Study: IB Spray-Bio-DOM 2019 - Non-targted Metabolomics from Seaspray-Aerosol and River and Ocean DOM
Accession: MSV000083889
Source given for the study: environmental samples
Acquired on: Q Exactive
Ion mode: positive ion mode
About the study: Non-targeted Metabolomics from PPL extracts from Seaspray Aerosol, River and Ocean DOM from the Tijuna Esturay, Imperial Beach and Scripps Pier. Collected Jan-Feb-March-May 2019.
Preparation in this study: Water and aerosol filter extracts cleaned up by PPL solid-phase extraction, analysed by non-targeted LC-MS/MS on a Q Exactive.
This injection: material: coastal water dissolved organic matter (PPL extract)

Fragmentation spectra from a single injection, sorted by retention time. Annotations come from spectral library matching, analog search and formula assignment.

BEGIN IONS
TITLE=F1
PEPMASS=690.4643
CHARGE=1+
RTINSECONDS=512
79.0544 4 C6H7+
81.0701 16 C6H9+
87.0442 12 C4H7O2+
89.0598 100 C4H9O2+
93.0700 12 C7H9+
95.0855 7 C7H11+
97.0649 10 C6H9O+
97.1012 8 C7H13+
111.1169 9 C8H15+
117.0911 21 C6H13O2+
121.1012 27 C9H13+
131.0704 5 C6H11O3+
133.0860 67 C6H13O3+
139.1118 87 C9H15O+
171.1381 28 C10H19O2+
177.1123 20 C8H17O4+
183.1381 35 C11H19O2+
215.1644 7 C12H23O3+
END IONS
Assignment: Likely formula C32H64O14 ([M+NH4]+, ion C32H68NO14+). Likely class: Fatty Acyls.

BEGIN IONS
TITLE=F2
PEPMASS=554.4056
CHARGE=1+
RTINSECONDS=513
95.0856 7 C7H11+
102.0550 3 C4H8NO2+
110.0965 3 C7H12N+
133.1012 2 C10H13+
138.0914 4 C8H12NO+
147.1169 3 C11H15+
156.1021 13 C8H14NO2+
238.1803 9 C14H24NO2+
284.2221 2 C16H30NO3+
294.2065 5 C17H28NO3+
312.2171 12 C17H30NO4+
444.3473 8 C28H46NO3+
462.3580 8 C28H48NO4+ (loss of C3H8O3)
480.3690 6 C28H50NO5+ (loss of C3H6O2)
500.3737 6 C31H50NO4+ (loss of 3 H2O)
518.3842 17 C31H52NO5+ (loss of 2 H2O)
536.3948 21 C31H54NO6+ (loss of H2O)
554.4056 100 C31H56NO7+ (precursor)
END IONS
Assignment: Ion formula C31H56NO7+; adduct and structure open.

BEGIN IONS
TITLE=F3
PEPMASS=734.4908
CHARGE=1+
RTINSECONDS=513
81.0701 17 C6H9+
87.0442 15 C4H7O2+
89.0598 100 C4H9O2+
93.0700 13 C7H9+
95.0856 8 C7H11+
97.0649 8 C6H9O+
97.1012 9 C7H13+
111.1168 9 C8H15+
117.0911 26 C6H13O2+
121.1013 29 C9H13+
131.0706 5 C6H11O3+
133.0860 68 C6H13O3+
139.1118 95 C9H15O+
171.1380 30 C10H19O2+
175.1329 5 C9H19O3+
177.1123 19 C8H17O4+
183.1381 31 C11H19O2+
215.1642 7 C12H23O3+
END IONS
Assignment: Likely formula C34H68O15 ([M+NH4]+, ion C34H72NO15+).

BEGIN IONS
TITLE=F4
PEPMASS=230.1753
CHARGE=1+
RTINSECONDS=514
87.0806 5 C5H11O+
97.0649 8 C6H9O+
99.0805 25 C6H11O+
109.0649 8 C7H9O+
111.0806 6 C7H11O+
115.0755 5 C6H11O2+
127.0755 10 C7H11O2+
129.0911 11 C7H13O2+
141.0911 100 C8H13O2+ (loss of C4H11NO)
195.1381 5 C12H19O2+ (loss of H2O + NH3)
213.1488 98 C12H21O3+ (loss of NH3)
END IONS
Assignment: Likely formula C12H20O3 ([M+NH4]+, ion C12H24NO3+).

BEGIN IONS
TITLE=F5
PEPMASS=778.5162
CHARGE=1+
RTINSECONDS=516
81.0701 18 C6H9+
87.0443 10 C4H7O2+
89.0598 100 C4H9O2+
93.0701 12 C7H9+
95.0855 6 C7H11+
97.0648 17 C6H9O+
97.1015 8 C7H13+
111.1170 9 C8H15+
115.0759 8 C6H11O2+
117.0911 41 C6H13O2+
121.1014 26 C9H13+
133.0861 73 C6H13O3+
139.1119 93 C9H15O+
171.1378 24 C10H19O2+
175.1331 14 C9H19O3+
177.1127 20 C8H17O4+
183.1382 21 C11H19O2+
184.0736 8
END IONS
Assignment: Likely formula C36H72O16 ([M+NH4]+, ion C36H76NO16+).

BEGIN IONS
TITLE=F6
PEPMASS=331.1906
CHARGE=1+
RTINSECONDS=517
81.0701 9 C6H9+
85.0286 12 C4H5O2+
95.0856 9 C7H11+
107.0856 9 C8H11+
119.0857 8 C9H11+
133.1013 8 C10H13+
135.0805 7 C9H11O+
157.1014 9 C12H13+
203.1068 24 C13H15O2+
225.1283 8 C16H17O+
225.1853 20
267.1748 9 C19H23O+ (loss of CH2O2 + H2O)
271.1699 10 C18H23O2+ (loss of C2H4O2)
285.1853 14 C19H25O2+ (loss of CH2O2)
295.1692 8 C20H23O2+ (loss of 2 H2O)
313.1436 9
313.1801 21 C20H25O3+ (loss of H2O)
331.1904 100 C20H27O4+ (precursor)
END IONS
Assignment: Ion formula C20H27O4+; adduct and structure open.

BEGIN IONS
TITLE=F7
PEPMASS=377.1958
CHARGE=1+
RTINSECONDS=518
81.0701 22 C6H9+
93.0701 27 C7H9+
95.0855 29 C7H11+
107.0856 25 C8H11+
109.1014 21 C8H13+
119.0854 31 C9H11+
121.1010 21 C9H13+
133.1012 25 C10H13+
135.0805 21 C9H11O+
157.1013 22 C12H13+
171.1165 21 C13H15+
281.1541 22 C19H21O2+ (loss of C2H8O4)
299.1645 33 C19H23O3+ (loss of C2H6O3)
313.1804 23 C20H25O3+ (loss of CH2O2 + H2O)
331.1905 28 C20H27O4+ (loss of CH2O2)
345.1694 22 C20H25O5+ (loss of CH4O)
359.1858 39 C21H27O5+ (loss of H2O)
377.1947 100 C21H29O6+ (precursor)
END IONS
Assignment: Likely formula C21H28O6 ([M+H]+, ion C21H29O6+).

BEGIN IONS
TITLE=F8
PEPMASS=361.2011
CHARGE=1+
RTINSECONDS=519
81.0700 17 C6H9+
95.0856 23 C7H11+
107.0855 20 C8H11+
109.1012 18 C8H13+
119.0855 19 C9H11+
121.1014 19 C9H13+
133.1012 18 C10H13+
145.1012 22 C11H13+
157.1013 18 C12H13+
161.0959 17 C11H13O+
171.1168 18 C13H15+
283.1694 20 C19H23O2+ (loss of C2H6O3)
297.1851 20 C20H25O2+ (loss of CH2O2 + H2O)
315.1960 19 C20H27O3+ (loss of CH2O2)
325.1807 17 C21H25O3+ (loss of 2 H2O)
343.1538 17
343.1907 38 C21H27O4+ (loss of H2O)
361.1999 100 C21H29O5+ (precursor)
END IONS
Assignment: Ion formula C21H29O5+; adduct and structure open.

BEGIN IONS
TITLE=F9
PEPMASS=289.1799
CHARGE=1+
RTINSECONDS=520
93.0699 17 C7H9+
95.0856 20 C7H11+
107.0856 17 C8H11+
109.0648 17 C7H9O+
119.0857 22 C9H11+
145.1013 21 C11H13+
151.0755 69 C9H11O2+
159.1169 29 C12H15+
173.0961 17 C12H13O+
185.1326 18 C14H17+
187.1119 19 C13H15O+
229.1223 22 C15H17O2+ (loss of C3H8O)
229.1591 18 C16H21O+ (loss of C2H4O2)
243.1385 18 C16H19O2+ (loss of C2H6O)
243.1748 28 C17H23O+ (loss of CH2O2)
271.1334 23
271.1693 54 C18H23O2+ (loss of H2O)
289.1798 100 C18H25O3+ (precursor)
END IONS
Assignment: Ion formula C18H25O3+; adduct and structure open.

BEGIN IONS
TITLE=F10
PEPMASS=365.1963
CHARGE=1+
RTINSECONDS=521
81.0700 35 C6H9+
95.0492 44 C6H7O+
95.0856 41 C7H11+
107.0857 50 C8H11+
109.0649 39 C7H9O+
109.1013 39 C8H13+
119.0856 38 C9H11+
121.1013 41 C9H13+
125.0960 36 C8H13O+
133.1013 33 C10H13+
145.1013 35 C11H13+
157.1014 37 C12H13+
159.1172 36 C12H15+
242.1833 48
287.1643 46 C18H23O3+ (loss of C2H6O3)
301.1798 43 C19H25O3+ (loss of CH2O2 + H2O)
347.1856 68 C20H27O5+ (loss of H2O)
365.1954 100 C20H29O6+ (precursor)
END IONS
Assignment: Ion formula C20H29O6+; adduct and structure open.

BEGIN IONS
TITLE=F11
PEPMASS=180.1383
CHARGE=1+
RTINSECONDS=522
93.0700 1 C7H9+ (loss of C4H9NO)
95.0856 1 C7H11+ (loss of C4H7NO)
97.9914 13
110.0600 1 C6H8NO+ (loss of C5H10)
116.0020 14
124.0758 18 C7H10NO+ (loss of C4H8)
134.0125 2
134.1050 1
136.0756 1 C8H10NO+ (loss of C3H8)
137.0836 13 C8H11NO+•
138.0913 2 C8H12NO+ (loss of C3H6)
139.0180 1
180.1384 100 C11H18NO+ (precursor)
END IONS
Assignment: Ion formula C11H18NO+; adduct and structure open.

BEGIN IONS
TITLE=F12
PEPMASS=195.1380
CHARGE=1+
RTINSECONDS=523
89.0598 27
93.0700 19 C7H9+
95.0855 12 C7H11+
107.0856 26 C8H11+ (loss of C4H8O2)
109.1012 14 C8H13+ (loss of C4H6O2)
111.0805 16 C7H11O+ (loss of C5H8O)
121.0649 10 C8H9O+ (loss of C4H10O)
121.1013 23 C9H13+ (loss of C3H6O2)
127.0755 26 C7H11O2+ (loss of C5H8)
135.0806 21 C9H11O+ (loss of C3H8O)
135.1169 27 C10H15+ (loss of C2H4O2)
137.0962 12 C9H13O+ (loss of C3H6O)
139.0754 39 C8H11O2+ (loss of C4H8)
149.0962 14 C10H13O+ (loss of C2H6O)
149.1326 15 C11H17+ (loss of CH2O2)
167.1432 10 C11H19O+ (loss of CO)
177.1273 16 C12H17O+ (loss of H2O)
195.1392 100 C12H19O2+ (precursor)
END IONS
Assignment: Ion formula C12H19O2+; adduct and structure open.

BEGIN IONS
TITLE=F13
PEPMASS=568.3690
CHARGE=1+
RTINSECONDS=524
83.0857 9 C6H11+
97.1013 11 C7H13+
107.0857 8 C8H11+
125.0962 15 C8H13O+
139.1118 13 C9H15O+
169.1225 22 C10H17O2+
183.1018 9 C10H15O3+
183.1380 15 C11H19O2+
201.1123 100 C10H17O4+
215.1281 97 C11H19O4+
242.1313 8
245.1382 11 C12H21O5+
259.1540 13 C13H23O5+
289.1645 9 C14H25O6+
316.1676 18
377.2159 10
391.2325 9 C19H35O8+
470.3038 19
END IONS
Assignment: Likely formula C27H50O11 ([M+NH4]+, ion C27H54NO11+).

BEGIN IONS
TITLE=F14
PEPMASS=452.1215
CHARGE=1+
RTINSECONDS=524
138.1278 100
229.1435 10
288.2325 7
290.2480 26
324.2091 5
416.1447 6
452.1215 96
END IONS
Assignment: Unassigned.

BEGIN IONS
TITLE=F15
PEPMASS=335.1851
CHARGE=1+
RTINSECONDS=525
81.0700 13 C6H9+
95.0856 17 C7H11+
107.0856 17 C8H11+
109.1013 14 C8H13+
117.0547 20 C5H9O3+
121.1012 14 C9H13+
135.0805 13 C9H11O+
169.1224 25 C10H17O2+
215.1434 19 C15H19O+
257.1538 15 C17H21O2+ (loss of C2H6O3)
271.1693 16 C18H23O2+ (loss of CH2O2 + H2O)
275.1642 14 C17H23O3+ (loss of C2H4O2)
289.1802 16 C18H25O3+ (loss of CH2O2)
299.2008 13
303.1590 15 C18H23O4+ (loss of CH4O)
317.1743 26 C19H25O4+ (loss of H2O)
317.2112 16
335.1836 100 C19H27O5+ (precursor)
END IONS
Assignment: Ion formula C19H27O5+; adduct and structure open.

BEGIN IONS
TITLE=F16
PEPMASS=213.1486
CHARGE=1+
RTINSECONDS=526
81.0701 10 C6H9+
83.0857 16 C6H11+
93.0699 9 C7H9+
95.0856 8 C7H11+
97.0650 7 C6H9O+
107.0856 12 C8H11+
109.0649 8 C7H9O+
109.1012 19 C8H13+
111.0805 9 C7H11O+
121.1013 13 C9H13+ (loss of C3H8O3)
125.0600 9 C7H9O2+ (loss of C5H12O)
127.0754 100 C7H11O2+ (loss of C5H10O)
135.1169 12 C10H15+ (loss of C2H6O3)
139.0755 20 C8H11O2+ (loss of C4H10O)
167.1433 7 C11H19O+ (loss of CH2O2)
177.1276 8 C12H17O+ (loss of 2 H2O)
195.1380 82 C12H19O2+ (loss of H2O)
213.1484 26 C12H21O3+ (precursor)
END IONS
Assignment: Ion formula C12H21O3+; adduct and structure open.

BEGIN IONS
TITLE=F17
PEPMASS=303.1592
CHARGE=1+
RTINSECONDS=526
83.0857 10 C6H11+
95.0855 12 C7H11+
107.0856 9 C8H11+
125.0961 12 C8H13O+
161.0600 8 C10H9O2+
161.0959 9 C11H13O+
175.1119 9 C12H15O+
201.0910 17 C13H13O2+
202.0988 14 C13H14O2+•
203.1067 27 C13H15O2+
227.1068 14 C15H15O2+ (loss of C3H8O2)
241.1797 17
243.1381 14 C16H19O2+ (loss of C2H4O2)
245.1174 63 C15H17O3+ (loss of C3H6O)
261.1486 17 C16H21O3+ (loss of C2H2O)
285.1492 10 C18H21O3+ (loss of H2O)
285.1854 8
303.1594 100 C18H23O4+ (precursor)
END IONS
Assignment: Ion formula C18H23O4+; adduct and structure open.

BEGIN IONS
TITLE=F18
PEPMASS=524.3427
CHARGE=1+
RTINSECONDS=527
81.0702 4 C6H9+
83.0857 6 C6H11+
95.0856 5 C7H11+
111.0805 5 C7H11O+
121.1013 7 C9H13+
139.1118 9 C9H15O+
183.1022 7 C10H15O3+
183.1381 15 C11H19O2+
185.1173 7 C10H17O3+
201.1122 100 C10H17O4+
215.1277 15 C11H19O4+
245.1378 9 C12H21O5+
289.1649 5 C14H25O6+
333.1918 19 C16H29O7+
489.3069 8 C25H45O9+ (loss of H2O + NH3)
END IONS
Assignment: Likely formula C25H46O10 ([M+NH4]+, ion C25H50NO10+).

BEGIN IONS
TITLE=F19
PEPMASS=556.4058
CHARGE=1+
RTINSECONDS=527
97.0649 19 C6H9O+
99.0805 5 C6H11O+
115.0754 100 C6H11O2+
117.0910 72 C6H13O2+
173.1175 5 C9H17O3+
175.1330 25 C9H19O3+
233.1749 10 C12H25O4+
END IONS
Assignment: Likely formula C27H54O10 ([M+NH4]+, ion C27H58NO10+).

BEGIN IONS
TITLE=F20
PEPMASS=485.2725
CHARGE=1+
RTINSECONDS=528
101.0598 100 C5H9O2+
102.0631 27
485.2734 45 C23H42NaO9+ (precursor)
END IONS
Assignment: Likely formula C23H42O9 ([M+Na]+, ion C23H42NaO9+). Another ion of the same compound would help confirm this.

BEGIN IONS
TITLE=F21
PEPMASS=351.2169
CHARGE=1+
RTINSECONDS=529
81.0701 44 C6H9+
93.0700 47 C7H9+
95.0856 91 C7H11+
107.0856 60 C8H11+
109.1013 49 C8H13+
119.0855 43 C9H11+
121.1012 54 C9H13+
145.1013 52 C11H13+
147.1171 48 C11H15+
159.1171 74 C12H15+
183.1382 62 C11H19O2+
184.1415 83
205.1223 43 C13H17O2+
287.2006 94 C19H27O2+ (loss of CH2O2 + H2O)
315.1950 100 C20H27O3+ (loss of 2 H2O)
333.2064 65 C20H29O4+ (loss of H2O)
334.2348 54
351.2151 52 C20H31O5+ (precursor)
END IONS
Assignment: Ion formula C20H31O5+; adduct and structure open.

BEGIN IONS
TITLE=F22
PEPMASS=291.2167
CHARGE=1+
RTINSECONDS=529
81.0701 18 C6H9+
83.0857 14 C6H11+
89.0598 30 C4H9O2+
93.0700 26 C7H9+
95.0856 23 C7H11+
97.0649 33 C6H9O+
107.0704 26 C4H11O3+
107.0856 36 C8H11+
109.1013 15 C8H13+
117.0547 22 C5H9O3+
135.1169 100 C10H15+
153.1275 83 C10H17O+
197.1537 74 C12H21O2+ (loss of C3H10O3)
215.1433 19
231.1385 14
245.1541 15
259.1907 83 C14H27O4+ (loss of CH4O)
273.1852 35
END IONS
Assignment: Likely formula C15H30O5 ([M+H]+, ion C15H31O5+).

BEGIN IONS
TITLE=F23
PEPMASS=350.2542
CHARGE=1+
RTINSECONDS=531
81.0701 9 C6H9+
89.0598 12 C4H9O2+
93.0700 11 C7H9+
95.0856 6 C7H11+
97.0649 7 C6H9O+
99.0441 5 C5H7O2+
121.1013 22 C9H13+
133.0861 4 C6H13O3+
139.1119 39 C9H15O+
157.1225 6 C9H17O2+
183.1381 100 C11H19O2+
201.1485 21 C11H21O3+
245.1750 22 C13H25O4+
258.1570 4
288.2305 5
333.2285 51 C17H33O6+ (loss of NH3)
END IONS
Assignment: Likely formula C17H32O6 ([M+NH4]+, ion C17H36NO6+).

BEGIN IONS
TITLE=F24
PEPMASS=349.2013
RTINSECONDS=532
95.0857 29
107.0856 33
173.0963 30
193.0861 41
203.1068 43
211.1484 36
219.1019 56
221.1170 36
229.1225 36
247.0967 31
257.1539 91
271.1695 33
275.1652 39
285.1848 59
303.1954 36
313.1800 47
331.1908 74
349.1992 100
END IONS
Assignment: No annotation.

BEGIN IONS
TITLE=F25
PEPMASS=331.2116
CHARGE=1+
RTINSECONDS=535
81.0701 6 C6H9+
83.0857 23 C6H11+
93.0700 5 C7H9+
97.1013 45 C7H13+
107.0856 14 C8H11+
109.1012 6 C8H13+
111.0806 9 C7H11O+
125.0962 66 C8H13O+
135.0806 7 C9H11O+
139.0755 5 C8H11O2+
143.1067 12 C8H15O2+
153.0911 7 C9H13O2+
157.0861 5 C8H13O3+
171.1019 14 C9H15O3+
175.0967 22 C8H15O4+
189.1122 100 C9H17O4+
285.1852 7
313.1802 7
END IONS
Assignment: Likely formula C17H30O6 ([M+H]+, ion C17H31O6+).

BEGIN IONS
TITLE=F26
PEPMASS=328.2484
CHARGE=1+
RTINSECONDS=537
95.0856 5
99.0805 4
123.0805 4 C8H11O+
140.1071 28 C8H14NO+
141.0910 5
158.1177 100 C8H16NO2+
176.1283 45 C8H18NO3+
310.2380 13 C18H32NO3+ (loss of H2O)
328.2486 36 C18H34NO4+ (precursor)
END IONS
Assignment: C18H33NO4, [M+H]+: CC(C)CC1NC(=O)CCCCCCCC(C)OC(=O)CC1O or an isomer (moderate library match).

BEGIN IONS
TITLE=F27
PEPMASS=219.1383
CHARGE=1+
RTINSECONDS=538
105.0700 4 C8H9+
107.0856 3 C8H11+
117.0699 4 C9H9+
119.0857 4 C9H11+
131.0856 6 C10H11+ (loss of C4H8O2)
135.0805 4 C9H11O+ (loss of C5H8O)
145.0649 11 C10H9O+ (loss of C4H10O)
145.1013 8 C11H13+ (loss of C3H6O2)
149.0964 3 C10H13O+ (loss of C4H6O)
159.0807 4 C11H11O+ (loss of C3H8O)
159.1170 10 C12H15+ (loss of C2H4O2)
163.0756 15 C10H11O2+ (loss of C4H8)
173.0965 3 C12H13O+ (loss of C2H6O)
173.1326 9 C13H17+ (loss of CH2O2)
177.1273 4 C12H17O+ (loss of C2H2O)
201.0911 3
201.1276 5 C14H17O+ (loss of H2O)
219.1382 100 C14H19O2+ (precursor)
END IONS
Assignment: Ion formula C14H19O2+; adduct and structure open.

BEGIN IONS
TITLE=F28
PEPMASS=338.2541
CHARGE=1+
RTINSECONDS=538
81.0701 5 C6H9+
89.0598 32 C4H9O2+
93.0699 4 C7H9+
95.0855 6 C7H11+
97.0651 4 C6H9O+
99.0441 5 C5H7O2+
121.1013 10 C9H13+
133.0860 22 C6H13O3+
139.1118 25 C9H15O+
151.0967 31 C6H15O4+
171.1380 12 C10H19O2+
183.1381 100 C11H19O2+
289.2018 12 C15H29O5+ (loss of CH7NO)
303.1960 5
321.1711 9
321.2334 5
END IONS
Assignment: Likely formula C16H32O6 ([M+NH4]+, ion C16H36NO6+). Likely class: Fatty Acyls.

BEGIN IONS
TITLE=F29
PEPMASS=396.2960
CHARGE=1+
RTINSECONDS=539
89.0598 75 C4H9O2+
93.0700 12 C7H9+
95.0856 11 C7H11+
97.0649 18 C6H9O+
101.0598 20 C5H9O2+
107.0856 16 C8H11+
115.0755 15 C6H11O2+
133.0860 41 C6H13O3+
135.1169 61 C10H15+
153.1275 71 C10H17O+
185.1538 15 C11H21O2+
195.1228 39 C8H19O5+
197.1537 100 C12H21O2+
215.1644 17 C12H23O3+
259.1907 21
347.2431 54 C18H35O6+ (loss of CH7NO)
379.2686 28 C19H39O7+ (loss of NH3)
396.2909 30
END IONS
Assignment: Likely formula C19H38O7 ([M+NH4]+, ion C19H42NO7+). Likely class: Fatty Acyls.
Ranked candidates for C19H38O7 [M+NH4]+: COC(=O)CCCCCCCCCOCCOCCOCCOCCO (in silico): 0.10; other: 0.90
